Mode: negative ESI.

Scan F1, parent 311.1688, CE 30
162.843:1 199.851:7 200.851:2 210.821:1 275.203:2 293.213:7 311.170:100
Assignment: Not annotated. tR 4.8 min.

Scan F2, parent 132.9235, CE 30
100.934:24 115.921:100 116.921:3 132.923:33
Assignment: Not annotated. tR 4.8 min.

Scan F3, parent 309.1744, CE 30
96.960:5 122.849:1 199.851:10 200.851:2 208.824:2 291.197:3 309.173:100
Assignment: Not annotated. tR 4.8 min.

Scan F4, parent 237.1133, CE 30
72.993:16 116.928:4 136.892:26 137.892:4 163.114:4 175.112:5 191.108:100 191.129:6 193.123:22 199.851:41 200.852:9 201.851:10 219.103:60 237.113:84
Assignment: Ion formula C13H17O4-; adduct and structure open. tR 4.9 min.
Peak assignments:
  72.993 C2HO3-
  175.112 C12H15O- (loss of CH2O3)
  191.108 C12H15O2- (loss of CH2O2)
  193.123 C12H17O2- (loss of CO2)
  219.103 C13H15O3- (loss of H2O)
  237.113 C13H17O4- (precursor)

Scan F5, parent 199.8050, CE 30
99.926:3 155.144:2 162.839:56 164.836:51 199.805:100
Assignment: Unassigned. tR 4.9 min.

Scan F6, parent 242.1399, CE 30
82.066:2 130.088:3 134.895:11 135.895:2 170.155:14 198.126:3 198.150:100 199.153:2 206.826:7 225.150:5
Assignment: Ion C12H20NO4-, likely [M-H]- of C12H21NO4; structure open. Class: Carboxylic acids and derivatives. tR 4.9 min.
Peak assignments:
  170.155 C10H20NO- (loss of C2O3)
  198.150 C11H20NO2- (loss of CO2)

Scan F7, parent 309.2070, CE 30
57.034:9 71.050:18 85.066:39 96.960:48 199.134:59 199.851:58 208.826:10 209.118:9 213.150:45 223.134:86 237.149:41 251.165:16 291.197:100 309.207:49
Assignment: Ion C18H29O4-, likely [M-H]- of C18H30O4; structure open. tR 5.0 min.
Peak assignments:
  57.034 C3H5O-
  71.050 C4H7O-
  85.066 C5H9O-
  199.134 C11H19O3-
  209.118 C12H17O3-
  213.150 C12H21O3- (loss of C6H8O)
  223.134 C13H19O3- (loss of C5H10O)
  237.149 C14H21O3- (loss of C4H8O)
  251.165 C15H23O3- (loss of C3H6O)
  291.197 C18H27O3- (loss of H2O)
  309.207 C18H29O4- (precursor)

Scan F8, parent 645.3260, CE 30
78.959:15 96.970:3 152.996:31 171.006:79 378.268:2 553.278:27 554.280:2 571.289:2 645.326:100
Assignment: Ion C28H54O14P-; neutral C28H55O14P, RDBE 2; structure open. tR 5.0 min.
Peak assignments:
  78.959 O3P-
  152.996 C3H6O5P-
  171.006 C3H8O6P-
  553.278 C25H46O11P- (loss of C3H8O3)
  645.326 C28H54O14P- (precursor)

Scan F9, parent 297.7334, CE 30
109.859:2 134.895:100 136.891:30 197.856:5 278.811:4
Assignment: Unknown. tR 5.1 min.

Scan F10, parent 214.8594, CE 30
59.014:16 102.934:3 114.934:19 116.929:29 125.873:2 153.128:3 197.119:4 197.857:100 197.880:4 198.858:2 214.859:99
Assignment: No annotation. tR 5.1 min.

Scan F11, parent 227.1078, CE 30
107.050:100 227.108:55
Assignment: Ion C15H15O2-, likely [M-H]- of C15H16O2; structure open. Class: Benzene and substituted derivatives. tR 5.2 min.
Structure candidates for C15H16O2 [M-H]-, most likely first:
  2-[(2-hydroxy-5-methylphenyl)methyl]-4-methylphenol, Cc1ccc(O)c(Cc2cc(C)ccc2O)c1, p=15%
  4-[(4-hydroxy-3-methylphenyl)methyl]-2-methylphenol, Cc1cc(Cc2ccc(O)c(C)c2)ccc1O, p=4%
  something else, p=81%
Peak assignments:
  107.050 C7H7O-
  227.108 C15H15O2- (precursor)

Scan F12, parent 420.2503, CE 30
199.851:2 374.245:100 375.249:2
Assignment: Ion formula C22H34N3O5-; adduct and structure open. tR 5.2 min.
Peak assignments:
  374.245 C21H32N3O3- (loss of CH2O2)

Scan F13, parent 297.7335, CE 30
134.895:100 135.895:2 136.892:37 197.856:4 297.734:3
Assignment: Unassigned. tR 5.2 min.

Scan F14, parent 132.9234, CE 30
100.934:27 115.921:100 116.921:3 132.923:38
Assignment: Unassigned. tR 5.2 min.

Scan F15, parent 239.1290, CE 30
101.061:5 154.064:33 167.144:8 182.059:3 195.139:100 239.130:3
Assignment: Ion C13H19O4-, likely [M-H]- of C13H20O4; structure open. tR 5.2 min.
Structure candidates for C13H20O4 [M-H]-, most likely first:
  CC(C)CC(=O)C1=C(O)C(CC(C)C)OC1=O, p=7%
  CC(C)(C)C(=O)C1(O)OC(=O)C=C1C(C)(C)C (in silico), p=7%
  something else, p=86%
Peak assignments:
  101.061 C5H9O2-
  154.064 C8H10O3-•
  167.144 C11H19O- (loss of C2O3)
  195.139 C12H19O2- (loss of CO2)
  239.130 C13H19O4- (precursor)

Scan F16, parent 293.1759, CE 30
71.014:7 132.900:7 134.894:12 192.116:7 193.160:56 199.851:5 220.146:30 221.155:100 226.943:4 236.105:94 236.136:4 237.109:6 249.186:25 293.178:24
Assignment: No annotation. tR 5.3 min.

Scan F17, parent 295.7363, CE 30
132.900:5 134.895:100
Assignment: No annotation. tR 5.3 min.

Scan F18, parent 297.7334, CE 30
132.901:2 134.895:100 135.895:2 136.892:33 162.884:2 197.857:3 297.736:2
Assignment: Unassigned. tR 5.3 min.

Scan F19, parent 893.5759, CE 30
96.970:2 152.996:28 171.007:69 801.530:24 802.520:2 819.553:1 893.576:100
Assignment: Not annotated. tR 5.4 min.

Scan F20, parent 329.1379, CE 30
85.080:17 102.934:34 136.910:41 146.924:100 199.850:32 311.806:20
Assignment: No confident match or formula. tR 5.4 min.

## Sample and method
Organism: Lacticaseibacillus casei
Mass spectrometer: Thermo Orbitrap Exploris 120
Sample: time: 2 hours; dose: 1.5 mM; treatment: hydrogen peroxide oxidative stress; medium: MRS; material: bacterial cells; method: negative ion mode, reversed phase; genotype: evolved strain
Data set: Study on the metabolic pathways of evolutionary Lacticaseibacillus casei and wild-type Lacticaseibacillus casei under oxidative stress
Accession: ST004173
